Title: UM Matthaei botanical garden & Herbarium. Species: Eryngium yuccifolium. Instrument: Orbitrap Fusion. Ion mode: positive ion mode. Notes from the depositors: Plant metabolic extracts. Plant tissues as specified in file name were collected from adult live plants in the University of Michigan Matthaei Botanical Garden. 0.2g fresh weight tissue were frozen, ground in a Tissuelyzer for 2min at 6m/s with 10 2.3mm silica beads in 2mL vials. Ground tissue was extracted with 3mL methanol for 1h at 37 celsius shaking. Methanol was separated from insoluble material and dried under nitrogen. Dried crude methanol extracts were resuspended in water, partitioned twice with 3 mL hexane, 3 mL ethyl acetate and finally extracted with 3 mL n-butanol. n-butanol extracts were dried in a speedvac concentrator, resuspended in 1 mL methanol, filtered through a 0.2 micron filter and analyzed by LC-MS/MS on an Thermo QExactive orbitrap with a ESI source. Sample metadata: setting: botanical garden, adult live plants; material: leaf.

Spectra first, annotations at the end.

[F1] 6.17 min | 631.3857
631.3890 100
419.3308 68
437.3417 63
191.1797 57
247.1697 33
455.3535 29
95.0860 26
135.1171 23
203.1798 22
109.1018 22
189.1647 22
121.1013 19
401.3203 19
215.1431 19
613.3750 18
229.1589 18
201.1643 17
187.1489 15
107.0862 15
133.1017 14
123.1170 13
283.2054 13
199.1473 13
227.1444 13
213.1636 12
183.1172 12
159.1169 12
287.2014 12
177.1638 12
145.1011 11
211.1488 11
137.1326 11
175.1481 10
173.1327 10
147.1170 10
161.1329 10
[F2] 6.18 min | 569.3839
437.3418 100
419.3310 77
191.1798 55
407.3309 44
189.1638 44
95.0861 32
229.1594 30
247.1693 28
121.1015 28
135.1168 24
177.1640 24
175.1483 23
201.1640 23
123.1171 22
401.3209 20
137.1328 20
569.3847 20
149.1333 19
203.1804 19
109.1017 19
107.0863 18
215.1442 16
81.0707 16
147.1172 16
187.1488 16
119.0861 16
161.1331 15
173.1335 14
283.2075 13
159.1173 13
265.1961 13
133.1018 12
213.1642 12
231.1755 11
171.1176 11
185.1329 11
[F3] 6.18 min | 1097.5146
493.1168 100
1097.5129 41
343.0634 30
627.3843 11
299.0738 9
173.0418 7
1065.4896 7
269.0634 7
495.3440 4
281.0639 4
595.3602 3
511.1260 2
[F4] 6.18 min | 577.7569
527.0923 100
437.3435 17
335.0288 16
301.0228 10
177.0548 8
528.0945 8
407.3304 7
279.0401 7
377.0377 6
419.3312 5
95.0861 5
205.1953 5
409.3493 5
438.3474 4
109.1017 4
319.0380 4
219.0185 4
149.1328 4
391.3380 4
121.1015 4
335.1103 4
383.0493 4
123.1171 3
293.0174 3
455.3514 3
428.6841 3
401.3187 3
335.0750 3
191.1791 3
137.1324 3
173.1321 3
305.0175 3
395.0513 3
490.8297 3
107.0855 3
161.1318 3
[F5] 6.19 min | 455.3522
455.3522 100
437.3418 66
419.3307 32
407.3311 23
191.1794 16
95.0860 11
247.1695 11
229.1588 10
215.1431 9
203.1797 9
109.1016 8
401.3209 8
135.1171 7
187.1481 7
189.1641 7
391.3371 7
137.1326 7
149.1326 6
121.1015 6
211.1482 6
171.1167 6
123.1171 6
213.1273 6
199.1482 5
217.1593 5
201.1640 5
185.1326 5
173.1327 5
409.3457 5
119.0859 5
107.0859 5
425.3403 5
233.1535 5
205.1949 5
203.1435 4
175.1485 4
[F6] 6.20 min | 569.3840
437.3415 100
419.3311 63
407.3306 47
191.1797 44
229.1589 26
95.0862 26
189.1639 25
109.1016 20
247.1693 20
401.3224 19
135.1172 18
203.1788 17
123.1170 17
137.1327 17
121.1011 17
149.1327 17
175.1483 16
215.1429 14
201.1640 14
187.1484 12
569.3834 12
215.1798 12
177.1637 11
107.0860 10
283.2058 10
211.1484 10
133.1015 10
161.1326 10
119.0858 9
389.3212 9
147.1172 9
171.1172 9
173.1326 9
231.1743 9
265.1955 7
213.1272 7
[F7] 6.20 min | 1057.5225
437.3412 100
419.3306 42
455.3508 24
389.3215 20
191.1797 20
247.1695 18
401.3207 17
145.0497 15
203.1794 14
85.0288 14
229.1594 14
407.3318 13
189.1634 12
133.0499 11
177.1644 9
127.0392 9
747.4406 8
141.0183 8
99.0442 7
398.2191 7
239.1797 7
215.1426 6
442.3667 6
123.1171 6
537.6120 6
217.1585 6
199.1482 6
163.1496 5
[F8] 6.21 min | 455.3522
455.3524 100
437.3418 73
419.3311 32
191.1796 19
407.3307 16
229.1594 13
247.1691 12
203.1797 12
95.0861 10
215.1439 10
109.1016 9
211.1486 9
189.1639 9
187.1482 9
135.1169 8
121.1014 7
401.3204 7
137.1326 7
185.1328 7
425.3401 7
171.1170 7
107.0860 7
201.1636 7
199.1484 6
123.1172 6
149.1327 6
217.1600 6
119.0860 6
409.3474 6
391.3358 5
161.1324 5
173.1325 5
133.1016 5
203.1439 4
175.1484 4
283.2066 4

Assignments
F1 (631.3857): Ion formula C36H55O9+; adduct and structure open. (p = 0.99).
Peaks: 95.0860 C7H11+ | 107.0862 C8H11+ | 109.1018 C8H13+ | 121.1013 C9H13+ | 123.1170 C9H15+ | 133.1017 C10H13+ | 135.1171 C10H15+ | 137.1326 C10H17+ | 145.1011 C11H13+ | 147.1170 C11H15+ | 159.1169 C12H15+ | 161.1329 C12H17+ | 173.1327 C13H17+ | 175.1481 C13H19+ | 177.1638 C13H21+ | 183.1172 C14H15+ | 187.1489 C14H19+ | 189.1647 C14H21+ | 191.1797 C14H23+ | 201.1643 C15H21+ | 203.1798 C15H23+ | 211.1488 C16H19+ | 213.1636 C16H21+ | 215.1431 C15H19O+ | 227.1444 C16H19O+ | 229.1589 C16H21O+ | 247.1697 C16H23O2+ | 287.2014 C19H27O2+ | 401.3203 C30H41+ | 419.3308 C30H43O+ | 437.3417 C30H45O2+ | 455.3535 C30H47O3+ | 613.3750 C36H53O8+ (loss of H2O) | 631.3890 C36H55O9+ (precursor)
F2 (569.3839): Ion formula C35H53O6+; adduct and structure open.
Peaks: 81.0707 C6H9+ | 95.0861 C7H11+ | 107.0863 C8H11+ | 109.1017 C8H13+ | 119.0861 C9H11+ | 121.1015 C9H13+ | 123.1171 C9H15+ | 133.1018 C10H13+ | 135.1168 C10H15+ | 137.1328 C10H17+ | 147.1172 C11H15+ | 149.1333 C11H17+ | 159.1173 C12H15+ | 161.1331 C12H17+ | 171.1176 C13H15+ | 173.1335 C13H17+ | 175.1483 C13H19+ | 177.1640 C13H21+ | 185.1329 C14H17+ | 187.1488 C14H19+ | 189.1638 C14H21+ | 191.1798 C14H23+ | 201.1640 C15H21+ | 203.1804 C15H23+ | 213.1642 C16H21+ | 215.1442 C15H19O+ | 229.1594 C16H21O+ | 231.1755 C16H23O+ | 247.1693 C16H23O2+ | 265.1961 C20H25+ | 283.2075 C20H27O+ | 401.3209 C30H41+ | 407.3309 C29H43O+ | 419.3310 C30H43O+ | 437.3418 C30H45O2+ | 569.3847 C35H53O6+ (precursor)
F3 (1097.5146): Ion C52H82NaO23+, likely [M+Na]+ of C52H82O23; structure open. Likely class: Prenol lipids.
Peaks: 173.0418 C5H10NaO5+ | 269.0634 C10H14NaO7+ | 299.0738 C11H16NaO8+ | 343.0634 C12H16NaO10+ | 493.1168 C17H26NaO15+ | 1065.4896 C51H78NaO22+ (loss of CH4O) | 1097.5129 C52H82NaO23+ (precursor)
F4 (577.7569): Not annotated.
F5 (455.3522): Ion formula C30H47O3+; adduct and structure open. Likely class: Prenol lipids. Possibly formed in the source. (p = 1.00).
Peaks: 95.0860 C7H11+ | 107.0859 C8H11+ | 109.1016 C8H13+ | 119.0859 C9H11+ | 121.1015 C9H13+ | 123.1171 C9H15+ | 135.1171 C10H15+ | 137.1326 C10H17+ | 149.1326 C11H17+ | 171.1167 C13H15+ | 173.1327 C13H17+ | 175.1485 C13H19+ | 185.1326 C14H17+ | 187.1481 C14H19+ | 189.1641 C14H21+ | 191.1794 C14H23+ | 199.1482 C15H19+ | 201.1640 C15H21+ | 203.1435 C14H19O+ | 203.1797 C15H23+ | 205.1949 C15H25+ | 211.1482 C16H19+ | 213.1273 C15H17O+ | 215.1431 C15H19O+ | 217.1593 C15H21O+ | 229.1588 C16H21O+ | 233.1535 C15H21O2+ | 247.1695 C16H23O2+ | 391.3371 C29H43+ (loss of CH2O2 + H2O) | 401.3209 C30H41+ (loss of 3 H2O) | 407.3311 C29H43O+ (loss of CH4O2) | 419.3307 C30H43O+ (loss of 2 H2O) | 437.3418 C30H45O2+ (loss of H2O) | 455.3522 C30H47O3+ (precursor)
F6 (569.3840): Ion formula C35H53O6+; adduct and structure open. (p = 0.99).
Peaks: 95.0862 C7H11+ | 107.0860 C8H11+ | 109.1016 C8H13+ | 119.0858 C9H11+ | 121.1011 C9H13+ | 123.1170 C9H15+ | 133.1015 C10H13+ | 135.1172 C10H15+ | 137.1327 C10H17+ | 147.1172 C11H15+ | 149.1327 C11H17+ | 161.1326 C12H17+ | 171.1172 C13H15+ | 173.1326 C13H17+ | 175.1483 C13H19+ | 177.1637 C13H21+ | 187.1484 C14H19+ | 189.1639 C14H21+ | 191.1797 C14H23+ | 201.1640 C15H21+ | 211.1484 C16H19+ | 213.1272 C15H17O+ | 215.1429 C15H19O+ | 215.1798 C16H23+ | 229.1589 C16H21O+ | 231.1743 C16H23O+ | 247.1693 C16H23O2+ | 265.1955 C20H25+ | 283.2058 C20H27O+ | 389.3212 C29H41+ | 401.3224 C30H41+ | 407.3306 C29H43O+ | 419.3311 C30H43O+ | 437.3415 C30H45O2+ | 569.3834 C35H53O6+ (precursor)
F7 (1057.5225): Ion formula C52H81O22+; adduct and structure open.
Peaks: 85.0288 C4H5O2+ | 99.0442 C5H7O2+ | 123.1171 C9H15+ | 127.0392 C6H7O3+ | 133.0499 C5H9O4+ | 141.0183 C6H5O4+ | 145.0497 C6H9O4+ | 163.1496 C12H19+ | 177.1644 C13H21+ | 191.1797 C14H23+ | 199.1482 C15H19+ | 203.1794 C15H23+ | 217.1585 C15H21O+ | 229.1594 C16H21O+ | 239.1797 C18H23+ | 247.1695 C16H23O2+ | 389.3215 C29H41+ | 401.3207 C30H41+ | 407.3318 C29H43O+ | 419.3306 C30H43O+ | 437.3412 C30H45O2+ | 747.4406 C34H67O17+
F8 (455.3522): Ion formula C30H47O3+; adduct and structure open. Likely class: Prenol lipids. Possibly formed in the source.
Peaks: 95.0861 C7H11+ | 107.0860 C8H11+ | 109.1016 C8H13+ | 119.0860 C9H11+ | 121.1014 C9H13+ | 123.1172 C9H15+ | 133.1016 C10H13+ | 135.1169 C10H15+ | 137.1326 C10H17+ | 149.1327 C11H17+ | 161.1324 C12H17+ | 171.1170 C13H15+ | 173.1325 C13H17+ | 175.1484 C13H19+ | 185.1328 C14H17+ | 187.1482 C14H19+ | 189.1639 C14H21+ | 191.1796 C14H23+ | 199.1484 C15H19+ | 201.1636 C15H21+ | 203.1439 C14H19O+ | 203.1797 C15H23+ | 211.1486 C16H19+ | 215.1439 C15H19O+ | 217.1600 C15H21O+ | 229.1594 C16H21O+ | 247.1691 C16H23O2+ | 283.2066 C20H27O+ | 391.3358 C29H43+ (loss of CH2O2 + H2O) | 401.3204 C30H41+ (loss of 3 H2O) | 407.3307 C29H43O+ (loss of CH4O2) | 409.3474 C29H45O+ (loss of CH2O2) | 419.3311 C30H43O+ (loss of 2 H2O) | 437.3418 C30H45O2+ (loss of H2O) | 455.3524 C30H47O3+ (precursor)
